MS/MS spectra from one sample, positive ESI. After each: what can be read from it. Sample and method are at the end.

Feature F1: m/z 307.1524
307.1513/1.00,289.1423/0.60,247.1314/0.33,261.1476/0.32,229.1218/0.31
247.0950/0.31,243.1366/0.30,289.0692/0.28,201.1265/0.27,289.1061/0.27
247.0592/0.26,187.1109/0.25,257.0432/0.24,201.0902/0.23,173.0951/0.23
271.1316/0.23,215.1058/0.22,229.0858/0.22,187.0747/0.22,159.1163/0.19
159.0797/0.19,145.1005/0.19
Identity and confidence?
Ion formula C17H23O5+; adduct and structure open. RT 355 s.
Fragment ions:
  145.1005 = C11H13+
  159.0797 = C11H11O+
  159.1163 = C12H15+
  173.0951 = C12H13O+
  187.0747 = C12H11O2+
  187.1109 = C13H15O+
  201.0902 = C13H13O2+
  201.1265 = C14H17O+
  215.1058 = C14H15O2+ (loss of C3H8O3)
  229.0858 = C14H13O3+ (loss of C3H10O2)
  229.1218 = C15H17O2+ (loss of C2H6O3)
  243.1366 = C16H19O2+ (loss of CH2O2 + H2O)
  247.0950 = C14H15O4+ (loss of C3H8O)
  247.1314 = C15H19O3+ (loss of C2H4O2)
  261.1476 = C16H21O3+ (loss of CH2O2)
  271.1316 = C17H19O3+ (loss of 2 H2O)
  289.1423 = C17H21O4+ (loss of H2O)
  307.1513 = C17H23O5+ (precursor)

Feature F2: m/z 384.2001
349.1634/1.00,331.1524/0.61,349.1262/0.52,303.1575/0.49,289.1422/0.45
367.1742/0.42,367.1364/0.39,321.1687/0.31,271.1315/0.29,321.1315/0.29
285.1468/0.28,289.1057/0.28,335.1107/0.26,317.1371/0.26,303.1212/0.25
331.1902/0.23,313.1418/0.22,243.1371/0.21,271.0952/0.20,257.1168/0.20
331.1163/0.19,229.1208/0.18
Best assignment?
Likely formula C19H26O7 ([M+NH4]+, ion C19H30NO7+). RT 345 s.
Fragment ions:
  243.1371 = C16H19O2+
  257.1168 = C16H17O3+
  271.0952 = C16H15O4+
  271.1315 = C17H19O3+
  285.1468 = C18H21O3+ (loss of CH9NO4)
  289.1057 = C16H17O5+ (loss of C3H13NO2)
  289.1422 = C17H21O4+ (loss of C2H9NO3)
  303.1212 = C17H19O5+ (loss of C2H11NO2)
  303.1575 = C18H23O4+ (loss of CH7NO3)
  313.1418 = C19H21O4+ (loss of H9NO3)
  317.1371 = C18H21O5+ (loss of CH9NO2)
  321.1315 = C17H21O6+ (loss of C2H9NO)
  321.1687 = C18H25O5+ (loss of CH5NO2)
  331.1524 = C19H23O5+ (loss of 2 H2O + NH3)
  349.1634 = C19H25O6+ (loss of H2O + NH3)
  367.1742 = C19H27O7+ (loss of NH3)

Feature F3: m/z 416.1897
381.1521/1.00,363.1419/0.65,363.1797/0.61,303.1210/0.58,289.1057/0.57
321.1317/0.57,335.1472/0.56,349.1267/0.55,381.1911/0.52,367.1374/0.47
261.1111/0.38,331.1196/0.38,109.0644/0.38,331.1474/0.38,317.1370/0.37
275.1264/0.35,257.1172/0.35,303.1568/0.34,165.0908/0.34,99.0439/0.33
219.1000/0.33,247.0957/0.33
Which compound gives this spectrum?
Likely formula C19H26O9 ([M+NH4]+, ion C19H30NO9+). RT 354 s.
Fragment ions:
  99.0439 = C5H7O2+
  109.0644 = C7H9O+
  165.0908 = C10H13O2+
  219.1000 = C13H15O3+
  275.1264 = C16H19O4+
  289.1057 = C16H17O5+
  303.1210 = C17H19O5+
  317.1370 = C18H21O5+ (loss of CH9NO4)
  321.1317 = C17H21O6+ (loss of C2H9NO3)
  335.1472 = C18H23O6+ (loss of CH7NO3)
  349.1267 = C18H21O7+ (loss of CH9NO2)
  363.1419 = C19H23O7+ (loss of 2 H2O + NH3)
  367.1374 = C18H23O8+ (loss of CH7NO)
  381.1521 = C19H25O8+ (loss of H2O + NH3)

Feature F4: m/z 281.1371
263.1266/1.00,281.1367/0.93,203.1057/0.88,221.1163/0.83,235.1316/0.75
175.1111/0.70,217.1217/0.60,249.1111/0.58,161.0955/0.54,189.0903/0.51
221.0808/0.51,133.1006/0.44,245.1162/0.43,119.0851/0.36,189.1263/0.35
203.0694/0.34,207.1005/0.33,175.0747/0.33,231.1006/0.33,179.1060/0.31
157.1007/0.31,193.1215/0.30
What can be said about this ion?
Ion formula C15H21O5+; adduct and structure open. RT 349 s.
Fragment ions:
  119.0851 = C9H11+
  133.1006 = C10H13+
  157.1007 = C12H13+
  161.0955 = C11H13O+
  175.0747 = C11H11O2+
  175.1111 = C12H15O+
  179.1060 = C11H15O2+
  189.0903 = C12H13O2+ (loss of C3H8O3)
  189.1263 = C13H17O+ (loss of C2H4O4)
  193.1215 = C12H17O2+ (loss of C3H4O3)
  203.0694 = C12H11O3+ (loss of C3H10O2)
  203.1057 = C13H15O2+ (loss of C2H6O3)
  207.1005 = C12H15O3+ (loss of C3H6O2)
  217.1217 = C14H17O2+ (loss of CH2O2 + H2O)
  221.0808 = C12H13O4+ (loss of C3H8O)
  221.1163 = C13H17O3+ (loss of C2H4O2)
  231.1006 = C14H15O3+ (loss of CH6O2)
  235.1316 = C14H19O3+ (loss of CH2O2)
  245.1162 = C15H17O3+ (loss of 2 H2O)
  249.1111 = C14H17O4+ (loss of CH4O)
  263.1266 = C15H19O4+ (loss of H2O)
  281.1367 = C15H21O5+ (precursor)

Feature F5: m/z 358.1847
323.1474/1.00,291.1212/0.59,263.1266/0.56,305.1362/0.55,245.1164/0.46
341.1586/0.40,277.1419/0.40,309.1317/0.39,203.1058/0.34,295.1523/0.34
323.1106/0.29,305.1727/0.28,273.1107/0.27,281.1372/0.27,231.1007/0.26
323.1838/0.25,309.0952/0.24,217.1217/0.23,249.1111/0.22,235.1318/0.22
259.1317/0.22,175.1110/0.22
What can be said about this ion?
Likely formula C17H24O7 ([M+NH4]+, ion C17H28NO7+). RT 350 s.
Fragment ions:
  175.1110 = C12H15O+
  217.1217 = C14H17O2+
  231.1007 = C14H15O3+
  235.1318 = C14H19O3+
  245.1164 = C15H17O3+
  249.1111 = C14H17O4+
  259.1317 = C16H19O3+ (loss of CH9NO4)
  263.1266 = C15H19O4+ (loss of C2H9NO3)
  273.1107 = C16H17O4+ (loss of CH11NO3)
  277.1419 = C16H21O4+ (loss of CH7NO3)
  281.1372 = C15H21O5+ (loss of C2H7NO2)
  291.1212 = C16H19O5+ (loss of CH9NO2)
  295.1523 = C16H23O5+ (loss of CH5NO2)
  305.1362 = C17H21O5+ (loss of 2 H2O + NH3)
  309.1317 = C16H21O6+ (loss of CH7NO)
  323.1474 = C17H23O6+ (loss of H2O + NH3)
  341.1586 = C17H25O7+ (loss of NH3)

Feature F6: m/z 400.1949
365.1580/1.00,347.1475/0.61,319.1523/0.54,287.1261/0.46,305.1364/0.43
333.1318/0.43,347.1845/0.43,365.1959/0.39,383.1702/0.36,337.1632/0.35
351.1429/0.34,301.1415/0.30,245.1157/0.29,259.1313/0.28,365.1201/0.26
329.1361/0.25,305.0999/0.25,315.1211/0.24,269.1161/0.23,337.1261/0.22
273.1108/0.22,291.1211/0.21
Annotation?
Likely formula C19H26O8 ([M+NH4]+, ion C19H30NO8+). RT 343 s.
Fragment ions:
  259.1313 = C16H19O3+
  269.1161 = C17H17O3+
  273.1108 = C16H17O4+
  287.1261 = C17H19O4+
  291.1211 = C16H19O5+
  301.1415 = C18H21O4+ (loss of CH9NO4)
  305.0999 = C16H17O6+ (loss of C3H13NO2)
  305.1364 = C17H21O5+ (loss of C2H9NO3)
  315.1211 = C18H19O5+ (loss of CH11NO3)
  319.1523 = C18H23O5+ (loss of CH7NO3)
  329.1361 = C19H21O5+ (loss of H9NO3)
  333.1318 = C18H21O6+ (loss of CH9NO2)
  337.1261 = C17H21O7+ (loss of C2H9NO)
  337.1632 = C18H25O6+ (loss of CH5NO2)
  347.1475 = C19H23O6+ (loss of 2 H2O + NH3)
  351.1429 = C18H23O7+ (loss of CH7NO)
  365.1580 = C19H25O7+ (loss of H2O + NH3)

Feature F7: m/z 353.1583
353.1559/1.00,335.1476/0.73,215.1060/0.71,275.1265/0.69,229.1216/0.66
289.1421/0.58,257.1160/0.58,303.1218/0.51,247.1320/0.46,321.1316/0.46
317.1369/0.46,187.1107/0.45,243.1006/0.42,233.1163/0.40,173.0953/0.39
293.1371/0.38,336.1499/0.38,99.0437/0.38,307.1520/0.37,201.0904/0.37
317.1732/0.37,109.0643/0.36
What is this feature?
Ion formula C18H25O7+; adduct and structure open. RT 346 s.
Fragment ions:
  99.0437 = C5H7O2+
  109.0643 = C7H9O+
  173.0953 = C12H13O+
  187.1107 = C13H15O+
  201.0904 = C13H13O2+
  215.1060 = C14H15O2+
  229.1216 = C15H17O2+
  233.1163 = C14H17O3+
  243.1006 = C15H15O3+
  247.1320 = C15H19O3+
  257.1160 = C16H17O3+ (loss of C2H8O4)
  275.1265 = C16H19O4+ (loss of C2H6O3)
  289.1421 = C17H21O4+ (loss of CH2O2 + H2O)
  293.1371 = C16H21O5+ (loss of C2H4O2)
  303.1218 = C17H19O5+ (loss of CH6O2)
  307.1520 = C17H23O5+ (loss of CH2O2)
  317.1369 = C18H21O5+ (loss of 2 H2O)
  321.1316 = C17H21O6+ (loss of CH4O)
  335.1476 = C18H23O6+ (loss of H2O)
  353.1559 = C18H25O7+ (precursor)

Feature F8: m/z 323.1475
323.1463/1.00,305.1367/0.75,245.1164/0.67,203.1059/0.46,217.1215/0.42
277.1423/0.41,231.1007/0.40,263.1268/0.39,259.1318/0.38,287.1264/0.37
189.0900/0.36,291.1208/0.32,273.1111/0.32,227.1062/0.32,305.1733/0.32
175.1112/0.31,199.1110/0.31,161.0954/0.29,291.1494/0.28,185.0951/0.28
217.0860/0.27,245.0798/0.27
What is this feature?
Ion formula C17H23O6+; adduct and structure open. RT 343 s.
Fragment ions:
  161.0954 = C11H13O+
  175.1112 = C12H15O+
  185.0951 = C13H13O+
  189.0900 = C12H13O2+
  199.1110 = C14H15O+
  203.1059 = C13H15O2+
  217.0860 = C13H13O3+
  217.1215 = C14H17O2+
  227.1062 = C15H15O2+ (loss of C2H8O4)
  231.1007 = C14H15O3+ (loss of C3H8O3)
  245.0798 = C14H13O4+ (loss of C3H10O2)
  245.1164 = C15H17O3+ (loss of C2H6O3)
  259.1318 = C16H19O3+ (loss of CH2O2 + H2O)
  263.1268 = C15H19O4+ (loss of C2H4O2)
  273.1111 = C16H17O4+ (loss of CH6O2)
  277.1423 = C16H21O4+ (loss of CH2O2)
  287.1264 = C17H19O4+ (loss of 2 H2O)
  291.1208 = C16H19O5+ (loss of CH4O)
  305.1367 = C17H21O5+ (loss of H2O)
  323.1463 = C17H23O6+ (precursor)

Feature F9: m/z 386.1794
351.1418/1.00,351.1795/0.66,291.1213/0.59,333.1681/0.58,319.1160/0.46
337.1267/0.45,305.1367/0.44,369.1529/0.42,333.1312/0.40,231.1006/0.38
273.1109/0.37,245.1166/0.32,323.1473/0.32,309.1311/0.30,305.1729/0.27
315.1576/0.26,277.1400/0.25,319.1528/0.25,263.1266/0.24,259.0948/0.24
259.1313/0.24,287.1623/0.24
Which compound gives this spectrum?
Likely formula C18H24O8 ([M+NH4]+, ion C18H28NO8+). RT 351 s.
Fragment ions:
  245.1166 = C15H17O3+
  259.0948 = C15H15O4+
  259.1313 = C16H19O3+
  263.1266 = C15H19O4+
  273.1109 = C16H17O4+
  291.1213 = C16H19O5+ (loss of C2H9NO3)
  305.1367 = C17H21O5+ (loss of CH7NO3)
  309.1311 = C16H21O6+ (loss of C2H7NO2)
  319.1160 = C17H19O6+ (loss of CH9NO2)
  323.1473 = C17H23O6+ (loss of CH5NO2)
  333.1312 = C18H21O6+ (loss of 2 H2O + NH3)
  337.1267 = C17H21O7+ (loss of CH7NO)
  351.1418 = C18H23O7+ (loss of H2O + NH3)
  369.1529 = C18H25O8+ (loss of NH3)

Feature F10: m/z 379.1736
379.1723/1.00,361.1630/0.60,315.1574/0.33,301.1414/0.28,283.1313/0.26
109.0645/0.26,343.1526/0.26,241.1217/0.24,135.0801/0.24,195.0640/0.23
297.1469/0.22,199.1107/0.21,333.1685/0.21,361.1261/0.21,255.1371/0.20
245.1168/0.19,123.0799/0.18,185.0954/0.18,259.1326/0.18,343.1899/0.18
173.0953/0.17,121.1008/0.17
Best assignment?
Ion formula C20H27O7+; adduct and structure open. RT 349 s.
Fragment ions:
  109.0645 = C7H9O+
  121.1008 = C9H13+
  123.0799 = C8H11O+
  135.0801 = C9H11O+
  173.0953 = C12H13O+
  185.0954 = C13H13O+
  195.0640 = C10H11O4+
  199.1107 = C14H15O+
  241.1217 = C16H17O2+
  245.1168 = C15H17O3+
  255.1371 = C17H19O2+
  259.1326 = C16H19O3+
  283.1313 = C18H19O3+ (loss of C2H8O4)
  297.1469 = C19H21O3+ (loss of CH6O4)
  301.1414 = C18H21O4+ (loss of C2H6O3)
  315.1574 = C19H23O4+ (loss of CH2O2 + H2O)
  333.1685 = C19H25O5+ (loss of CH2O2)
  343.1526 = C20H23O5+ (loss of 2 H2O)
  361.1630 = C20H25O6+ (loss of H2O)
  379.1723 = C20H27O7+ (precursor)

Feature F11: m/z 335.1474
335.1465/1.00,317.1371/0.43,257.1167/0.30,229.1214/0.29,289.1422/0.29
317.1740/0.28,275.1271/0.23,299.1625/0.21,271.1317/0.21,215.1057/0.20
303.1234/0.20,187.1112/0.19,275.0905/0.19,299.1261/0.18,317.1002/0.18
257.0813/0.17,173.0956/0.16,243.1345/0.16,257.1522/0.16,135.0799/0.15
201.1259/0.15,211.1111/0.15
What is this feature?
Ion formula C18H23O6+; adduct and structure open. RT 355 s.
Fragment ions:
  135.0799 = C9H11O+
  173.0956 = C12H13O+
  187.1112 = C13H15O+
  201.1259 = C14H17O+
  211.1111 = C15H15O+
  215.1057 = C14H15O2+
  229.1214 = C15H17O2+
  257.1167 = C16H17O3+ (loss of C2H6O3)
  257.1522 = C17H21O2+ (loss of CH2O4)
  271.1317 = C17H19O3+ (loss of CH2O2 + H2O)
  275.0905 = C15H15O5+ (loss of C3H8O)
  275.1271 = C16H19O4+ (loss of C2H4O2)
  289.1422 = C17H21O4+ (loss of CH2O2)
  299.1261 = C18H19O4+ (loss of 2 H2O)
  317.1371 = C18H21O5+ (loss of H2O)
  335.1465 = C18H23O6+ (precursor)

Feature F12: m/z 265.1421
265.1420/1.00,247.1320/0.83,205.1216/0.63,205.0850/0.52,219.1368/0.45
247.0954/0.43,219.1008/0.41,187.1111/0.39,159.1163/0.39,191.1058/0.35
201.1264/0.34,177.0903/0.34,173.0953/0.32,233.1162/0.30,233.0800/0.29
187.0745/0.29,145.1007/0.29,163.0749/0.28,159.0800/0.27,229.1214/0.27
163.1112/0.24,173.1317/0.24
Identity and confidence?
Ion formula C15H21O4+; adduct and structure open. RT 351 s.
Fragment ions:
  145.1007 = C11H13+
  159.0800 = C11H11O+
  159.1163 = C12H15+
  163.0749 = C10H11O2+
  163.1112 = C11H15O+
  173.0953 = C12H13O+ (loss of C3H8O3)
  173.1317 = C13H17+ (loss of C2H4O4)
  177.0903 = C11H13O2+ (loss of C4H8O2)
  187.0745 = C12H11O2+ (loss of C3H10O2)
  187.1111 = C13H15O+ (loss of C2H6O3)
  191.1058 = C12H15O2+ (loss of C3H6O2)
  201.1264 = C14H17O+ (loss of CH2O2 + H2O)
  205.0850 = C12H13O3+ (loss of C3H8O)
  205.1216 = C13H17O2+ (loss of C2H4O2)
  219.1008 = C13H15O3+ (loss of C2H6O)
  219.1368 = C14H19O2+ (loss of CH2O2)
  229.1214 = C15H17O2+ (loss of 2 H2O)
  233.1162 = C14H17O3+ (loss of CH4O)
  247.1320 = C15H19O3+ (loss of H2O)
  265.1420 = C15H21O4+ (precursor)

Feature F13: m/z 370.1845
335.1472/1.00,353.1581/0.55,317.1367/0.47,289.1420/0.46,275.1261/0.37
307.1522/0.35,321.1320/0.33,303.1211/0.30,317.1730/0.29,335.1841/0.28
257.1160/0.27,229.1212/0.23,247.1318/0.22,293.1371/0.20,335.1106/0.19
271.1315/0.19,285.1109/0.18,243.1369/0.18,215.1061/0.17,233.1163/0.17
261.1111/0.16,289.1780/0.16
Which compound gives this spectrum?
Likely formula C18H24O7 ([M+NH4]+, ion C18H28NO7+). RT 352 s.
Fragment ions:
  229.1212 = C15H17O2+
  233.1163 = C14H17O3+
  243.1369 = C16H19O2+
  247.1318 = C15H19O3+
  257.1160 = C16H17O3+
  261.1111 = C15H17O4+
  271.1315 = C17H19O3+ (loss of CH9NO4)
  275.1261 = C16H19O4+ (loss of C2H9NO3)
  285.1109 = C17H17O4+ (loss of CH11NO3)
  289.1420 = C17H21O4+ (loss of CH7NO3)
  293.1371 = C16H21O5+ (loss of C2H7NO2)
  303.1211 = C17H19O5+ (loss of CH9NO2)
  307.1522 = C17H23O5+ (loss of CH5NO2)
  317.1367 = C18H21O5+ (loss of 2 H2O + NH3)
  321.1320 = C17H21O6+ (loss of CH7NO)
  335.1472 = C18H23O6+ (loss of H2O + NH3)
  353.1581 = C18H25O7+ (loss of NH3)

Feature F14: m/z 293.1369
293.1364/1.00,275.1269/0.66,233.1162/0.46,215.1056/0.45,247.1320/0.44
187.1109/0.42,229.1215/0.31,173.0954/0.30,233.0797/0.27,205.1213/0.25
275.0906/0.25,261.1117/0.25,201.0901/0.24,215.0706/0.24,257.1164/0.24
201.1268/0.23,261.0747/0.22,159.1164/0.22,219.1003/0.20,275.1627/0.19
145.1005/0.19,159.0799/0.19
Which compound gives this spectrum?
Ion formula C16H21O5+; adduct and structure open. May be an in-source fragment of F13. RT 348 s.
Fragment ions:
  145.1005 = C11H13+
  159.0799 = C11H11O+
  159.1164 = C12H15+
  173.0954 = C12H13O+
  187.1109 = C13H15O+
  201.0901 = C13H13O2+ (loss of C3H8O3)
  201.1268 = C14H17O+ (loss of C2H4O4)
  205.1213 = C13H17O2+ (loss of C3H4O3)
  215.1056 = C14H15O2+ (loss of C2H6O3)
  219.1003 = C13H15O3+ (loss of C3H6O2)
  229.1215 = C15H17O2+ (loss of CH2O2 + H2O)
  233.0797 = C13H13O4+ (loss of C3H8O)
  233.1162 = C14H17O3+ (loss of C2H4O2)
  247.1320 = C15H19O3+ (loss of CH2O2)
  257.1164 = C16H17O3+ (loss of 2 H2O)
  261.1117 = C15H17O4+ (loss of CH4O)
  275.1269 = C16H19O4+ (loss of H2O)
  293.1364 = C16H21O5+ (precursor)

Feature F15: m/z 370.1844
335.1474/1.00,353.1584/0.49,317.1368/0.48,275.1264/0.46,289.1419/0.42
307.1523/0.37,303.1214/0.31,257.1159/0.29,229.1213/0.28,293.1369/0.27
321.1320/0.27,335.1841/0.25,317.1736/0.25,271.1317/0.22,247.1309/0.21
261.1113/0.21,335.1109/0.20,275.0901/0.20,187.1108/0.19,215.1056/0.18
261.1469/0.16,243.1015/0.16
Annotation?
Likely formula C18H24O7 ([M+NH4]+, ion C18H28NO7+). RT 345 s.
Fragment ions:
  187.1108 = C13H15O+
  229.1213 = C15H17O2+
  243.1015 = C15H15O3+
  247.1309 = C15H19O3+
  257.1159 = C16H17O3+
  261.1113 = C15H17O4+
  261.1469 = C16H21O3+
  271.1317 = C17H19O3+ (loss of CH9NO4)
  275.0901 = C15H15O5+ (loss of C3H13NO2)
  275.1264 = C16H19O4+ (loss of C2H9NO3)
  289.1419 = C17H21O4+ (loss of CH7NO3)
  293.1369 = C16H21O5+ (loss of C2H7NO2)
  303.1214 = C17H19O5+ (loss of CH9NO2)
  307.1523 = C17H23O5+ (loss of CH5NO2)
  317.1368 = C18H21O5+ (loss of 2 H2O + NH3)
  321.1320 = C17H21O6+ (loss of CH7NO)
  335.1474 = C18H23O6+ (loss of H2O + NH3)
  353.1584 = C18H25O7+ (loss of NH3)

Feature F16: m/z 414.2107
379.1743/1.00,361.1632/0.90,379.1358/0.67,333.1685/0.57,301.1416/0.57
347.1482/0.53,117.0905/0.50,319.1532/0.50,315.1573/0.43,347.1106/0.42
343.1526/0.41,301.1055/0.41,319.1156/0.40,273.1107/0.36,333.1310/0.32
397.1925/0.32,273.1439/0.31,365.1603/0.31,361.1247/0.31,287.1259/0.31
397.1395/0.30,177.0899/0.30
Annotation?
Likely formula C20H28O8 ([M+NH4]+, ion C20H32NO8+). RT 347 s.
Fragment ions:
  117.0905 = C6H13O2+
  177.0899 = C11H13O2+
  287.1259 = C17H19O4+
  301.1055 = C17H17O5+
  301.1416 = C18H21O4+
  315.1573 = C19H23O4+ (loss of CH9NO4)
  319.1156 = C17H19O6+ (loss of C3H13NO2)
  319.1532 = C18H23O5+ (loss of C2H9NO3)
  333.1310 = C18H21O6+ (loss of C2H11NO2)
  333.1685 = C19H25O5+ (loss of CH7NO3)
  343.1526 = C20H23O5+ (loss of H9NO3)
  347.1482 = C19H23O6+ (loss of CH9NO2)
  361.1632 = C20H25O6+ (loss of 2 H2O + NH3)
  379.1743 = C20H27O7+ (loss of H2O + NH3)

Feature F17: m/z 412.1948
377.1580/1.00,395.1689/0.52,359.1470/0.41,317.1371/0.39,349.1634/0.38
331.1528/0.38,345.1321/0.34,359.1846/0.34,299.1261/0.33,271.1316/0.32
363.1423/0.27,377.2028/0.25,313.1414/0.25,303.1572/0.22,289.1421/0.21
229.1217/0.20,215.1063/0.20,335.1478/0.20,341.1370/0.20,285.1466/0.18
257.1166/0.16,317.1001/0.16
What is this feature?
Likely formula C20H26O8 ([M+NH4]+, ion C20H30NO8+). RT 350 s.
Fragment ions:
  215.1063 = C14H15O2+
  229.1217 = C15H17O2+
  271.1316 = C17H19O3+
  285.1466 = C18H21O3+
  289.1421 = C17H21O4+
  299.1261 = C18H19O4+
  303.1572 = C18H23O4+
  313.1414 = C19H21O4+ (loss of CH9NO4)
  317.1001 = C17H17O6+ (loss of C3H13NO2)
  317.1371 = C18H21O5+ (loss of C2H9NO3)
  331.1528 = C19H23O5+ (loss of CH7NO3)
  335.1478 = C18H23O6+ (loss of C2H7NO2)
  341.1370 = C20H21O5+ (loss of H9NO3)
  345.1321 = C19H21O6+ (loss of CH9NO2)
  349.1634 = C19H25O6+ (loss of CH5NO2)
  359.1470 = C20H23O6+ (loss of 2 H2O + NH3)
  363.1423 = C19H23O7+ (loss of CH7NO)
  377.1580 = C20H25O7+ (loss of H2O + NH3)
  395.1689 = C20H27O8+ (loss of NH3)

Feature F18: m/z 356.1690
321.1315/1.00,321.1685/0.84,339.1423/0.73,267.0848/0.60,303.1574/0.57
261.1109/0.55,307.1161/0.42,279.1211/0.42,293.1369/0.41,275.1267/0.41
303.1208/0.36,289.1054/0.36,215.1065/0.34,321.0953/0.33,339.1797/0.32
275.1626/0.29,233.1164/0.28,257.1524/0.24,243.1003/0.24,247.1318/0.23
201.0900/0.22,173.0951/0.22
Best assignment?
Likely formula C17H22O7 ([M+NH4]+, ion C17H26NO7+). RT 351 s.
Fragment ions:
  173.0951 = C12H13O+
  215.1065 = C14H15O2+
  233.1164 = C14H17O3+
  243.1003 = C15H15O3+
  247.1318 = C15H19O3+
  261.1109 = C15H17O4+ (loss of C2H9NO3)
  267.0848 = C13H15O6+ (loss of C4H11NO)
  275.1267 = C16H19O4+ (loss of CH7NO3)
  279.1211 = C15H19O5+ (loss of C2H7NO2)
  289.1054 = C16H17O5+ (loss of CH9NO2)
  293.1369 = C16H21O5+ (loss of CH5NO2)
  303.1208 = C17H19O5+ (loss of 2 H2O + NH3)
  307.1161 = C16H19O6+ (loss of CH7NO)
  321.1315 = C17H21O6+ (loss of H2O + NH3)
  339.1423 = C17H23O7+ (loss of NH3)

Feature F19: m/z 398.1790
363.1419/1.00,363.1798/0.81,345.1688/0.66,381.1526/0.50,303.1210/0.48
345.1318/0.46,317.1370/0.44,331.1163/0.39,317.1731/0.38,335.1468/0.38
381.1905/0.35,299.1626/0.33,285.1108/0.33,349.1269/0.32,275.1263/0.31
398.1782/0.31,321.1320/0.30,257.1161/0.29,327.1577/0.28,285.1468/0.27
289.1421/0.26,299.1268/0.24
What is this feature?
Likely formula C19H24O8 ([M+NH4]+, ion C19H28NO8+). RT 347 s.
Fragment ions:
  257.1161 = C16H17O3+
  275.1263 = C16H19O4+
  285.1108 = C17H17O4+
  285.1468 = C18H21O3+
  289.1421 = C17H21O4+
  299.1268 = C18H19O4+ (loss of CH9NO4)
  303.1210 = C17H19O5+ (loss of C2H9NO3)
  317.1370 = C18H21O5+ (loss of CH7NO3)
  321.1320 = C17H21O6+ (loss of C2H7NO2)
  331.1163 = C18H19O6+ (loss of CH9NO2)
  335.1468 = C18H23O6+ (loss of CH5NO2)
  345.1318 = C19H21O6+ (loss of 2 H2O + NH3)
  349.1269 = C18H21O7+ (loss of CH7NO)
  363.1419 = C19H23O7+ (loss of H2O + NH3)
  381.1526 = C19H25O8+ (loss of NH3)
  398.1782 = C19H28NO8+ (precursor)

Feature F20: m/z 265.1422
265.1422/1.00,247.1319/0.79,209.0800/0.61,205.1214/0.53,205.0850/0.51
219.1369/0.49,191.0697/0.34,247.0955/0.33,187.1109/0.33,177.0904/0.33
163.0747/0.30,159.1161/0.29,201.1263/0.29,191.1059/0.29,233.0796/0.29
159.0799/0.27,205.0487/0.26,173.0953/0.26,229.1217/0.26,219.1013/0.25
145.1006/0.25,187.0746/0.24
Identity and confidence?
Ion formula C15H21O4+; adduct and structure open. RT 344 s.
Fragment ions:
  145.1006 = C11H13+
  159.0799 = C11H11O+
  159.1161 = C12H15+
  163.0747 = C10H11O2+
  173.0953 = C12H13O+ (loss of C3H8O3)
  177.0904 = C11H13O2+ (loss of C4H8O2)
  187.0746 = C12H11O2+ (loss of C3H10O2)
  187.1109 = C13H15O+ (loss of C2H6O3)
  191.0697 = C11H11O3+ (loss of C4H10O)
  191.1059 = C12H15O2+ (loss of C3H6O2)
  201.1263 = C14H17O+ (loss of CH2O2 + H2O)
  205.0850 = C12H13O3+ (loss of C3H8O)
  205.1214 = C13H17O2+ (loss of C2H4O2)
  209.0800 = C11H13O4+ (loss of C4H8)
  219.1013 = C13H15O3+ (loss of C2H6O)
  219.1369 = C14H19O2+ (loss of CH2O2)
  229.1217 = C15H17O2+ (loss of 2 H2O)
  247.1319 = C15H19O3+ (loss of H2O)
  265.1422 = C15H21O4+ (precursor)

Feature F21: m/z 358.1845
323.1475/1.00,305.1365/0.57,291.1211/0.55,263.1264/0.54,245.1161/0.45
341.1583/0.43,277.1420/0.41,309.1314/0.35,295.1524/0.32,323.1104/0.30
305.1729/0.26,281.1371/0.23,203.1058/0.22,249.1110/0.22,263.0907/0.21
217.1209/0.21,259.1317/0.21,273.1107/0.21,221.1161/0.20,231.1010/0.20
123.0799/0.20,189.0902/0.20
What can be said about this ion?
Likely formula C17H24O7 ([M+NH4]+, ion C17H28NO7+). RT 344 s.
Fragment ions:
  123.0799 = C8H11O+
  189.0902 = C12H13O2+
  217.1209 = C14H17O2+
  221.1161 = C13H17O3+
  231.1010 = C14H15O3+
  245.1161 = C15H17O3+
  249.1110 = C14H17O4+
  259.1317 = C16H19O3+ (loss of CH9NO4)
  263.0907 = C14H15O5+ (loss of C3H13NO2)
  263.1264 = C15H19O4+ (loss of C2H9NO3)
  273.1107 = C16H17O4+ (loss of CH11NO3)
  277.1420 = C16H21O4+ (loss of CH7NO3)
  281.1371 = C15H21O5+ (loss of C2H7NO2)
  291.1211 = C16H19O5+ (loss of CH9NO2)
  295.1524 = C16H23O5+ (loss of CH5NO2)
  305.1365 = C17H21O5+ (loss of 2 H2O + NH3)
  309.1314 = C16H21O6+ (loss of CH7NO)
  323.1475 = C17H23O6+ (loss of H2O + NH3)
  341.1583 = C17H25O7+ (loss of NH3)

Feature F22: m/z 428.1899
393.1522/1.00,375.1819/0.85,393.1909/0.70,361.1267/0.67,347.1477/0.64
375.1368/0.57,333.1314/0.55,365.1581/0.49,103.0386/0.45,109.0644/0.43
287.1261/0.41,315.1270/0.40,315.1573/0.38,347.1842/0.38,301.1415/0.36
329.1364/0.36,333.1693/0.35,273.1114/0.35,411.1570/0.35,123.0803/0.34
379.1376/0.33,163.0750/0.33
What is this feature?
Likely formula C20H26O9 ([M+NH4]+, ion C20H30NO9+). RT 349 s.
Fragment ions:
  103.0386 = C4H7O3+
  109.0644 = C7H9O+
  123.0803 = C8H11O+
  163.0750 = C10H11O2+
  287.1261 = C17H19O4+
  301.1415 = C18H21O4+
  315.1573 = C19H23O4+
  329.1364 = C19H21O5+ (loss of CH9NO4)
  333.1314 = C18H21O6+ (loss of C2H9NO3)
  333.1693 = C19H25O5+ (loss of CH5NO4)
  347.1477 = C19H23O6+ (loss of CH7NO3)
  361.1267 = C19H21O7+ (loss of CH9NO2)
  365.1581 = C19H25O7+ (loss of CH5NO2)
  379.1376 = C19H23O8+ (loss of CH7NO)
  393.1522 = C20H25O8+ (loss of H2O + NH3)

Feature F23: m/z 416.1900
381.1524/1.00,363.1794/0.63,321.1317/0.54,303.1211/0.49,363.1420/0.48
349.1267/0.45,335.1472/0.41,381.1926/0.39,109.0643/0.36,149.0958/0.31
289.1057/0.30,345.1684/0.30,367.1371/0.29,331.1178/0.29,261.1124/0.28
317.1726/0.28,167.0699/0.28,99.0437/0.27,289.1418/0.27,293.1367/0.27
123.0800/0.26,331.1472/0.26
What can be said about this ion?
Likely formula C19H26O9 ([M+NH4]+, ion C19H30NO9+). RT 345 s.
Fragment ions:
  99.0437 = C5H7O2+
  109.0643 = C7H9O+
  123.0800 = C8H11O+
  149.0958 = C10H13O+
  167.0699 = C9H11O3+
  289.1057 = C16H17O5+
  289.1418 = C17H21O4+
  293.1367 = C16H21O5+
  303.1211 = C17H19O5+
  321.1317 = C17H21O6+ (loss of C2H9NO3)
  335.1472 = C18H23O6+ (loss of CH7NO3)
  349.1267 = C18H21O7+ (loss of CH9NO2)
  363.1420 = C19H23O7+ (loss of 2 H2O + NH3)
  367.1371 = C18H23O8+ (loss of CH7NO)
  381.1524 = C19H25O8+ (loss of H2O + NH3)

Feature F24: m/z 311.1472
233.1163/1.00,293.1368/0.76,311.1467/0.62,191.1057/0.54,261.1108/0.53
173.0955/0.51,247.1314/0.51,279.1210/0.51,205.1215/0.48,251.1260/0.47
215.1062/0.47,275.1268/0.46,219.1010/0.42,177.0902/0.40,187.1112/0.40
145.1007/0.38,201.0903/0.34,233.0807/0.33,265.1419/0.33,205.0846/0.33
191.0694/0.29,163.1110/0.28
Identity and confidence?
Ion formula C16H23O6+; adduct and structure open. RT 344 s.
Fragment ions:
  145.1007 = C11H13+
  163.1110 = C11H15O+
  173.0955 = C12H13O+
  177.0902 = C11H13O2+
  187.1112 = C13H15O+
  191.0694 = C11H11O3+
  191.1057 = C12H15O2+
  201.0903 = C13H13O2+
  205.0846 = C12H13O3+
  205.1215 = C13H17O2+
  215.1062 = C14H15O2+ (loss of C2H8O4)
  219.1010 = C13H15O3+ (loss of C3H8O3)
  233.0807 = C13H13O4+ (loss of C3H10O2)
  233.1163 = C14H17O3+ (loss of C2H6O3)
  247.1314 = C15H19O3+ (loss of CH2O2 + H2O)
  251.1260 = C14H19O4+ (loss of C2H4O2)
  261.1108 = C15H17O4+ (loss of CH6O2)
  265.1419 = C15H21O4+ (loss of CH2O2)
  275.1268 = C16H19O4+ (loss of 2 H2O)
  279.1210 = C15H19O5+ (loss of CH4O)
  293.1368 = C16H21O5+ (loss of H2O)
  311.1467 = C16H23O6+ (precursor)

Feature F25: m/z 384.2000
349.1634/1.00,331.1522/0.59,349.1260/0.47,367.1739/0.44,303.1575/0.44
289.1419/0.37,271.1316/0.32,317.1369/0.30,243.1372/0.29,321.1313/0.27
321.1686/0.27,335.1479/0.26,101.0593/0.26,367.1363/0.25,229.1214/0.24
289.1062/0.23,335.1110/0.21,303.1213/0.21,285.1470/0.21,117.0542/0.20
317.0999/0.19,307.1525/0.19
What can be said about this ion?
Likely formula C19H26O7 ([M+NH4]+, ion C19H30NO7+). RT 352 s.
Fragment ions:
  101.0593 = C5H9O2+
  117.0542 = C5H9O3+
  243.1372 = C16H19O2+
  271.1316 = C17H19O3+
  285.1470 = C18H21O3+ (loss of CH9NO4)
  289.1062 = C16H17O5+ (loss of C3H13NO2)
  289.1419 = C17H21O4+ (loss of C2H9NO3)
  303.1213 = C17H19O5+ (loss of C2H11NO2)
  303.1575 = C18H23O4+ (loss of CH7NO3)
  307.1525 = C17H23O5+ (loss of C2H7NO2)
  317.1369 = C18H21O5+ (loss of CH9NO2)
  321.1313 = C17H21O6+ (loss of C2H9NO)
  321.1686 = C18H25O5+ (loss of CH5NO2)
  331.1522 = C19H23O5+ (loss of 2 H2O + NH3)
  335.1479 = C18H23O6+ (loss of CH7NO)
  349.1634 = C19H25O6+ (loss of H2O + NH3)
  367.1739 = C19H27O7+ (loss of NH3)

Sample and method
Source given for the study: environmental samples
Acquired on: Q Exactive
Extract: solid phase extraction (PPL), methanol
Material: soil dissolved organic matter
Method: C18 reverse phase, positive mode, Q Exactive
Title: Soil DOM
Tags: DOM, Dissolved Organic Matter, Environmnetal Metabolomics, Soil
